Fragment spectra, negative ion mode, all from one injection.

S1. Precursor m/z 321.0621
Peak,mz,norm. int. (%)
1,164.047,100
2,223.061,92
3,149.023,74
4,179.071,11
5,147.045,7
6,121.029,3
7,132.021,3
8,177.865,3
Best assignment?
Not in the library, but it fragments like Sinapoyl malate (COc1cc(C=CC(=O)OC(CC(=O)O)C(=O)O)cc(OC)c1O) offset by -18.0106 = -H2O. Ion formula C15H13O8-. Most simply water lost: an anhydro form, or an in-source dehydration ion of the same compound, position undetermined. Treat the relationship as a lead only. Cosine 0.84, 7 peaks. Retention 357 s. Collision energy 30.
Fragment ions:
  121.029 C7H5O2-
  147.045 C9H7O2- loss of C6H6O6
  149.023 C8H5O3- loss of C7H8O5
  223.061 C11H11O5- loss of C4H2O3

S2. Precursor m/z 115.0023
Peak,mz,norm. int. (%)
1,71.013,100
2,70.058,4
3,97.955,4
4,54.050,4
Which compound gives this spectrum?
The ion is C4H3O4-. Possibly formed in the source. Confidence 0.93. Retention 360 s. Collision energy 30.
Fragment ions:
  71.013 C3H3O2- loss of CO2

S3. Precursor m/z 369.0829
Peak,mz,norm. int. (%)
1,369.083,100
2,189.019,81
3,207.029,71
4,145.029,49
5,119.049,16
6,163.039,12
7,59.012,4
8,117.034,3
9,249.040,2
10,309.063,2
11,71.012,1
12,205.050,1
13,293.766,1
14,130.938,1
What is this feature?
Ion C16H17O10-, likely [M-H]- of C16H18O10; structure open. Confidence 0.99. Retention 361 s. Collision energy 30.
Fragment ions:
  59.012 C2H3O2-
  117.034 C8H5O-
  119.049 C8H7O-
  145.029 C9H5O2-
  163.039 C9H7O3-
  207.029 C10H7O5- loss of C6H10O5
  369.083 C16H17O10- (precursor)

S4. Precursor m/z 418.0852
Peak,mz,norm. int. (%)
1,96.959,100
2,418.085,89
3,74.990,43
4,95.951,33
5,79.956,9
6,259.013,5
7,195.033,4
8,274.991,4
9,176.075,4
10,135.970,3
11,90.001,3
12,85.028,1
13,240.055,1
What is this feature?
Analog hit: 2-Hydroxy-3-butenyl-glucosinolate | C=CC(O)CC(=NOS(=O)(=O)O)SC1OC(CO)C(O)C(O)C1O | [M-H]- | delta +30.0470 | +C2H6. That gives C13H25NO10S2 ([M-H]-). The scaffold is a hypothesis. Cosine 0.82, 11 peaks. Retention 367 s. Collision energy 30.
Fragment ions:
  74.990 C2H3OS-
  90.001 C2H4NOS-
  96.959 HO4S-
  135.970 C2H2NO4S-
  176.075 C7H14NO2S-
  259.013 C6H11O9S- loss of C7H13NOS
  418.085 C13H24NO10S2- (precursor)

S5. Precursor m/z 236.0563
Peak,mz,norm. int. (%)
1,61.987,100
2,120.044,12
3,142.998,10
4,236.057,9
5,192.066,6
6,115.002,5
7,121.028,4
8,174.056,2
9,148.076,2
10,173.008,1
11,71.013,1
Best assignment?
The ion is C11H10NO5-. Confidence 0.99. Retention 369 s. Collision energy 30.
Fragment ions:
  115.002 C4H3O4- loss of C7H7NO
  120.044 C7H6NO- loss of C4H4O4
  142.998 C5H3O5- loss of C6H7N
  192.066 C10H10NO3- loss of CO2
  236.057 C11H10NO5- (precursor)

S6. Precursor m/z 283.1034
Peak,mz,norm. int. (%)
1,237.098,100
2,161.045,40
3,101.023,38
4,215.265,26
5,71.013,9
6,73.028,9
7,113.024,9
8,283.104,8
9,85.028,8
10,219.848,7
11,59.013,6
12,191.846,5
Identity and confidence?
The ion is C10H19O9-. Likely class: Organooxygen compounds. Confidence 1.00. Retention 376 s. Collision energy 30.
Fragment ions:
  59.013 C2H3O2-
  71.013 C3H3O2-
  73.028 C3H5O2-
  85.028 C4H5O2- loss of C6H14O7
  101.023 C4H5O3- loss of C6H14O6
  113.024 C5H5O3- loss of C5H14O6
  161.045 C6H9O5- loss of C4H10O4
  237.098 C9H17O7- loss of CH2O2

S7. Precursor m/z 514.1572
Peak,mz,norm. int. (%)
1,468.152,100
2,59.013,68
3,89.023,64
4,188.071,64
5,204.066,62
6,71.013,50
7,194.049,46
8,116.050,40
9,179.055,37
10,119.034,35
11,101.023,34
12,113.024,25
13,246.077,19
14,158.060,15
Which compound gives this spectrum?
The ion is C22H28NO13-. Confidence 0.94. Retention 381 s. Collision energy 30.
Fragment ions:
  59.013 C2H3O2-
  71.013 C3H3O2-
  89.023 C3H5O3-
  101.023 C4H5O3-
  113.024 C5H5O3-
  116.050 C8H6N-
  119.034 C4H7O4-
  158.060 C10H8NO-
  179.055 C6H11O6-
  188.071 C11H10NO2-
  204.066 C11H10NO3-
  246.077 C13H12NO4-
  468.152 C21H26NO11- loss of CH2O2

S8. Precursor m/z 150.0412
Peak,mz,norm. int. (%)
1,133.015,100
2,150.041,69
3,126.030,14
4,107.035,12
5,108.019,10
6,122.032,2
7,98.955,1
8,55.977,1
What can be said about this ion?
The ion is C5H4N5O-. Confidence 1.00. Retention 383 s. Collision energy 30.
Fragment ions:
  107.035 C4H3N4- loss of HNCO
  108.019 C4H2N3O- loss of CH2N2
  150.041 C5H4N5O- (precursor)

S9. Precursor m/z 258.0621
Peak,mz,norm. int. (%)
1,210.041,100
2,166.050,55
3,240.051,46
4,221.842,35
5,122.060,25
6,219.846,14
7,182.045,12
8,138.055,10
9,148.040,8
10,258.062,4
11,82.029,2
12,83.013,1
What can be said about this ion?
Best ion formula, uncertain: C10H12NO7-. Confidence 0.50. Retention 385 s. Collision energy 30.
Fragment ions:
  122.060 C7H8NO- loss of C3H4O6
  138.055 C7H8NO2- loss of C3H4O5
  148.040 C8H6NO2- loss of C2H6O5
  166.050 C8H8NO3- loss of C2H4O4
  182.045 C8H8NO4- loss of C2H4O3
  210.041 C9H8NO5- loss of CH4O2
  240.051 C10H10NO6- loss of H2O
  258.062 C10H12NO7- (precursor)

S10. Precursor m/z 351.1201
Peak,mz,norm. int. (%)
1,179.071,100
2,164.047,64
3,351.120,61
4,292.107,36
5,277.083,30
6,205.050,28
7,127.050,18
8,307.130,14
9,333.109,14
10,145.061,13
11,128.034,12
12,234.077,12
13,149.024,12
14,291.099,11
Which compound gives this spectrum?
The ion is C16H19N2O7-. Likely class: Carboxylic acids and derivatives. Confidence 1.00. Retention 387 s. Collision energy 30.
Fragment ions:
  127.050 C5H7N2O2-
  128.034 C5H6NO3-
  145.061 C5H9N2O3-
  149.024 C8H5O3-
  179.071 C10H11O3- loss of C6H8N2O4
  205.050 C11H9O4- loss of C5H10N2O3
  277.083 C13H13N2O5- loss of C3H6O2
  307.130 C15H19N2O5- loss of CO2
  333.109 C16H17N2O6- loss of H2O
  351.120 C16H19N2O7- (precursor)

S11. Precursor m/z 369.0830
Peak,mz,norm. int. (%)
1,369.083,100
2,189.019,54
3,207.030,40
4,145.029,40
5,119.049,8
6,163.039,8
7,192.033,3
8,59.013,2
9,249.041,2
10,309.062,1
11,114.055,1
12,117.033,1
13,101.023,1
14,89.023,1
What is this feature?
Ion C16H17O10-, likely [M-H]- of C16H18O10; structure open. Confidence 0.99. Retention 390 s. Collision energy 30.
Fragment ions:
  59.013 C2H3O2-
  119.049 C8H7O-
  145.029 C9H5O2-
  163.039 C9H7O3-
  207.030 C10H7O5- loss of C6H10O5
  249.041 C12H9O6- loss of C4H8O4
  369.083 C16H17O10- (precursor)

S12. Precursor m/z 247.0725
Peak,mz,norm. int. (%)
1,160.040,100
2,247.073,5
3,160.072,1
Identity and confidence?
Ion C12H11N2O4-, likely [M-H]- of C12H12N2O4; structure open. Confidence 0.99. Retention 392 s. Collision energy 30.
Fragment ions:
  160.040 C9H6NO2- loss of C3H5NO2
  247.073 C12H11N2O4- (precursor)

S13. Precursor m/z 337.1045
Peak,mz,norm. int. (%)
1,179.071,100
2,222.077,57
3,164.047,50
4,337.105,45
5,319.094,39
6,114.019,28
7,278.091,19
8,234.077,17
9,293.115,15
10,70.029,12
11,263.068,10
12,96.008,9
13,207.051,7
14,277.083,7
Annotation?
The ion is C15H17N2O7-. Likely class: Carboxylic acids and derivatives. Confidence 0.99. Retention 397 s. Collision energy 30.
Fragment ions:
  70.029 C3H4NO-
  96.008 C4H2NO2-
  114.019 C4H4NO3-
  179.071 C10H11O3- loss of C5H6N2O4
  222.077 C11H12NO4- loss of C4H5NO3
  234.077 C12H12NO4- loss of C3H5NO3
  277.083 C13H13N2O5- loss of C2H4O2
  293.115 C14H17N2O5- loss of CO2
  319.094 C15H15N2O6- loss of H2O
  337.105 C15H17N2O7- (precursor)

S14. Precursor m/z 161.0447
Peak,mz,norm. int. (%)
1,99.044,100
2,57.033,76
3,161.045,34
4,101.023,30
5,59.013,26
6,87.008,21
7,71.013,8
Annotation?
The ion is C6H9O5-. Likely class: Fatty Acyls. Confidence 1.00. Retention 398 s. Collision energy 30.
Fragment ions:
  57.033 C3H5O- loss of C3H4O4
  59.013 C2H3O2- loss of C4H6O3
  71.013 C3H3O2- loss of C3H6O3
  87.008 C3H3O3- loss of C3H6O2
  99.044 C5H7O2- loss of CH2O3
  101.023 C4H5O3- loss of C2H4O2
  161.045 C6H9O5- (precursor)

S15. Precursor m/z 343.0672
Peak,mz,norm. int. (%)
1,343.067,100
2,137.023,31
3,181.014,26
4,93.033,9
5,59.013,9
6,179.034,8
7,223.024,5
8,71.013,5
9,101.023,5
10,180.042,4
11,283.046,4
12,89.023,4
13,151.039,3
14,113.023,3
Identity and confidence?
The ion is C14H15O10-. Confidence 0.99. Retention 399 s. Collision energy 30.
Fragment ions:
  59.013 C2H3O2-
  71.013 C3H3O2-
  89.023 C3H5O3-
  93.033 C6H5O-
  101.023 C4H5O3-
  113.023 C5H5O3-
  137.023 C7H5O3-
  151.039 C8H7O3- loss of C6H8O7
  179.034 C9H7O4- loss of C5H8O6
  181.014 C8H5O5- loss of C6H10O5
  223.024 C10H7O6- loss of C4H8O4
  283.046 C12H11O8- loss of C2H4O2
  343.067 C14H15O10- (precursor)

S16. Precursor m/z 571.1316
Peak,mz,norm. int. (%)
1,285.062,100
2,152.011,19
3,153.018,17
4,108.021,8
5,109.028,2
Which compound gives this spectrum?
The ion is C24H27O16-. Likely class: Organooxygen compounds. Confidence 0.92. Retention 402 s. Collision energy 30.
Fragment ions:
  153.018 C7H5O4-
  285.062 C12H13O8-

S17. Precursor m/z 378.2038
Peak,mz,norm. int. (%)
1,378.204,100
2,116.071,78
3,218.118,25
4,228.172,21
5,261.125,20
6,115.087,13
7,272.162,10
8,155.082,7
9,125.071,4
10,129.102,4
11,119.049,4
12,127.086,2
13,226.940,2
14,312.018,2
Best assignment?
The ion is C19H28N3O5-. Confidence 1.00. Retention 407 s. Collision energy 30.
Fragment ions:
  115.087 C5H11N2O-
  116.071 C5H10NO2-
  119.049 C8H7O-
  125.071 C6H9N2O-
  129.102 C6H13N2O-
  155.082 C7H11N2O2-
  218.118 C13H16NO2- loss of C6H12N2O3
  228.172 C16H22N- loss of C3H6N2O5
  378.204 C19H28N3O5- (precursor)

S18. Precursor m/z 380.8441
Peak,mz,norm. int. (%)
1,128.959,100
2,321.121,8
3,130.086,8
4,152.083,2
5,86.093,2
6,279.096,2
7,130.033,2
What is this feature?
No confident match or formula. Retention 425 s. Collision energy 30.

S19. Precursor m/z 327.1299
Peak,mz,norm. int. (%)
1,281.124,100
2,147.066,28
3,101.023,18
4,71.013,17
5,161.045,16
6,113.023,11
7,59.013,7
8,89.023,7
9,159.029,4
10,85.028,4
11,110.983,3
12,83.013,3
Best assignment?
The ion is C12H23O10-. Confidence 1.00. Retention 434 s. Collision energy 30.
Fragment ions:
  59.013 C2H3O2-
  71.013 C3H3O2-
  89.023 C3H5O3-
  101.023 C4H5O3-
  113.023 C5H5O3-
  147.066 C6H11O4- loss of C6H12O6
  159.029 C6H7O5- loss of C6H16O5
  161.045 C6H9O5- loss of C6H14O5
  281.124 C11H21O8- loss of CH2O2

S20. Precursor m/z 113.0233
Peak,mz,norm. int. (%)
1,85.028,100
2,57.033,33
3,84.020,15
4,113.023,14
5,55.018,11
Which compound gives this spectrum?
Ion C5H5O3-, likely [M-H]- of C5H6O3; structure open. Likely class: Organooxygen compounds. Confidence 0.98. Retention 446 s. Collision energy 30.
Fragment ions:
  55.018 C3H3O- loss of C2H2O2
  57.033 C3H5O- loss of C2O2
  85.028 C4H5O2- loss of CO
  113.023 C5H5O3- (precursor)
Chance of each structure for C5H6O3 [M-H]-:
  31% CC1=C(O)C(=O)CO1
  5% 3-hydroxy-2-oxopent-3-enal, CC=C(O)C(=O)C=O
  4% 5-hydroxy-2-oxopent-3-enal, O=CC(=O)C=CCO
  3% CC1=COC(O)C1=O (in silico)
  57% other

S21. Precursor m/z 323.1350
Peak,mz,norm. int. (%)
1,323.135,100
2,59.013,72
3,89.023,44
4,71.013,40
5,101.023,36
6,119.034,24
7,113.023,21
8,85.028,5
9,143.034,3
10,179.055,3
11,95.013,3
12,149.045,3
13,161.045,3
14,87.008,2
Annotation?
Ion C13H23O9-, likely [M-H]- of C13H24O9; structure open. Confidence 0.97. Retention 457 s. Collision energy 30.
Fragment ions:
  59.013 C2H3O2-
  71.013 C3H3O2-
  85.028 C4H5O2-
  89.023 C3H5O3-
  101.023 C4H5O3-
  113.023 C5H5O3-
  119.034 C4H7O4-
  143.034 C6H7O4- loss of C7H16O5
  179.055 C6H11O6- loss of C7H12O3
  323.135 C13H23O9- (precursor)

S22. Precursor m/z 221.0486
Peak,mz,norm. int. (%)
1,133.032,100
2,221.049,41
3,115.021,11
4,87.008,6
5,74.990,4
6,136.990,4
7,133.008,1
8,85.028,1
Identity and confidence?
Best ion formula, uncertain: C8H13O5S-. Confidence 0.64. Retention 459 s. Collision energy 30.
Fragment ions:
  74.990 C2H3OS- loss of C6H10O4
  87.008 C3H3O3- loss of C5H10O2S
  115.021 C5H7OS- loss of C3H6O4
  133.032 C5H9O2S- loss of C3H4O3
  221.049 C8H13O5S- (precursor)

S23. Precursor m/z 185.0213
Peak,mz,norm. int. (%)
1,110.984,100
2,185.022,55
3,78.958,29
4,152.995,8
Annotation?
The ion is C4H10O6P-. Likely class: Organic phosphoric acids and derivatives. Confidence 1.00. Retention 461 s. Collision energy 30.
Fragment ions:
  78.958 O3P- loss of C4H10O3
  110.984 CH4O4P- loss of C3H6O2
  152.995 C3H6O5P- loss of CH4O
  185.022 C4H10O6P- (precursor)

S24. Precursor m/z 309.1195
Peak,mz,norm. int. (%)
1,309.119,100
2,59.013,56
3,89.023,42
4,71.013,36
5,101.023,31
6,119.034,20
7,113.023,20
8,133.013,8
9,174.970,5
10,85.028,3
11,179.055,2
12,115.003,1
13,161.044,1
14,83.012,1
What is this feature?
The ion is C12H21O9-. Confidence 1.00. Retention 464 s. Collision energy 30.
Fragment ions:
  59.013 C2H3O2-
  71.013 C3H3O2-
  85.028 C4H5O2-
  89.023 C3H5O3-
  101.023 C4H5O3-
  113.023 C5H5O3- loss of C7H16O6
  119.034 C4H7O4- loss of C8H14O5
  133.013 C4H5O5- loss of C8H16O4
  309.119 C12H21O9- (precursor)

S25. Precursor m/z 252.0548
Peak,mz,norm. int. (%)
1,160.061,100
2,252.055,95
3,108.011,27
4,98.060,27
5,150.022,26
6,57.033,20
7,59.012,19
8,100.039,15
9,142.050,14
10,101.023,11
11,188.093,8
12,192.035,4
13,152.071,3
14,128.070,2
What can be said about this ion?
Ion C8H14NO6S-, likely [M-H]- of C8H15NO6S; structure open. Confidence 0.99. Retention 477 s. Collision energy 30.
Fragment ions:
  57.033 C3H5O- loss of C5H9NO5S
  59.012 C2H3O2- loss of C6H11NO4S
  98.060 C5H8NO- loss of C3H6O5S
  100.039 C4H6NO2- loss of C4H8O4S
  101.023 C4H5O3- loss of C4H9NO3S
  108.011 C2H6NO2S- loss of C6H8O4
  142.050 C6H8NO3- loss of C2H6O3S
  150.022 C4H8NO3S- loss of C4H6O3
  160.061 C6H10NO4- loss of C2H4O2S
  188.093 C8H14NO4- loss of O2S
  252.055 C8H14NO6S- (precursor)
Chance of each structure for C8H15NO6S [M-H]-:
  22% CC(O)(CC(=O)O)CC(=O)NCCS(=O)O (in silico)
  78% other

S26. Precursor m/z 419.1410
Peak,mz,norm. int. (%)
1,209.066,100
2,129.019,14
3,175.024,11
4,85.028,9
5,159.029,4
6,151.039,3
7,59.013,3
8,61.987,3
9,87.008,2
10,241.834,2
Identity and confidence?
The ion is C14H27O14-. Another ion of the same compound would help confirm this. Confidence 0.97. Retention 480 s. Collision energy 30.
Fragment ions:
  85.028 C4H5O2-
  129.019 C5H5O4-
  175.024 C6H7O6-
  209.066 C7H13O7-

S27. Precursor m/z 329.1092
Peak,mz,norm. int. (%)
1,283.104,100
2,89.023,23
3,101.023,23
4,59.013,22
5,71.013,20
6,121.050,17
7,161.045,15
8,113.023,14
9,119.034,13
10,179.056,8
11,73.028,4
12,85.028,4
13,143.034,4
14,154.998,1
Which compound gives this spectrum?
The ion is C11H21O11-. Confidence 1.00. Retention 483 s. Collision energy 30.
Fragment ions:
  59.013 C2H3O2-
  71.013 C3H3O2-
  89.023 C3H5O3-
  101.023 C4H5O3-
  113.023 C5H5O3-
  119.034 C4H7O4-
  121.050 C4H9O4-
  161.045 C6H9O5- loss of C5H12O6
  179.056 C6H11O6- loss of C5H10O5
  283.104 C10H19O9- loss of CH2O2

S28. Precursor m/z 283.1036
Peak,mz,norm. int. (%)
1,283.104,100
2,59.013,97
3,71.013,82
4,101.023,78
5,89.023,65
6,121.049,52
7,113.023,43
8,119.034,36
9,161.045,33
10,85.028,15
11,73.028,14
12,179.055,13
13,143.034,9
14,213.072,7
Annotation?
The ion is C10H19O9-. Confidence 1.00. Possibly an in-source product of S27. Retention 483 s. Collision energy 30.
Fragment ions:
  59.013 C2H3O2-
  71.013 C3H3O2-
  73.028 C3H5O2-
  85.028 C4H5O2- loss of C6H14O7
  89.023 C3H5O3- loss of C7H14O6
  101.023 C4H5O3- loss of C6H14O6
  113.023 C5H5O3- loss of C5H14O6
  119.034 C4H7O4- loss of C6H12O5
  121.049 C4H9O4- loss of C6H10O5
  143.034 C6H7O4- loss of C4H12O5
  161.045 C6H9O5- loss of C4H10O4
  179.055 C6H11O6- loss of C4H8O3
  283.104 C10H19O9- (precursor)

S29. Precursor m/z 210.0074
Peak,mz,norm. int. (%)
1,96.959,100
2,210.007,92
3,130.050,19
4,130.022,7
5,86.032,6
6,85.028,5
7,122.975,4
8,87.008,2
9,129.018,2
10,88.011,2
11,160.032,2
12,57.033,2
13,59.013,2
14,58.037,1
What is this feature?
Ion C5H8NO6S-, likely [M-H]- of C5H9NO6S; structure open. Confidence 0.72. Retention 483 s. Collision energy 30.
Fragment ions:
  85.028 C4H5O2- loss of CH3NO4S
  96.959 HO4S- loss of C5H7NO2
  130.050 C5H8NO3- loss of SO3
  210.007 C5H8NO6S- (precursor)

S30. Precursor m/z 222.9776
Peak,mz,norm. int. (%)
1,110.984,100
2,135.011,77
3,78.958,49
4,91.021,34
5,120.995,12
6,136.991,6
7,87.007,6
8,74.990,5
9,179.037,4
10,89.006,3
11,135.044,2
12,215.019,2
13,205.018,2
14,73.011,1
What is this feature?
The ion is C2H9O8P2-. Confidence 0.94. Retention 485 s. Collision energy 30.
Fragment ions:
  78.958 O3P- loss of C2H9O5P
  110.984 CH4O4P- loss of CH5O4P

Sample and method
Organism: Arabidopsis thaliana
Acquired on: Thermo Q Exactive HF hybrid Orbitrap
Preparation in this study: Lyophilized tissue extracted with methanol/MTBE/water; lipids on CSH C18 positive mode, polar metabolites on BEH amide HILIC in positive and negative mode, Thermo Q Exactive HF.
Material: plant tissue
Method: HILIC amide, negative mode
Data set: Arabidopsis Nit1 knockout metabolomics
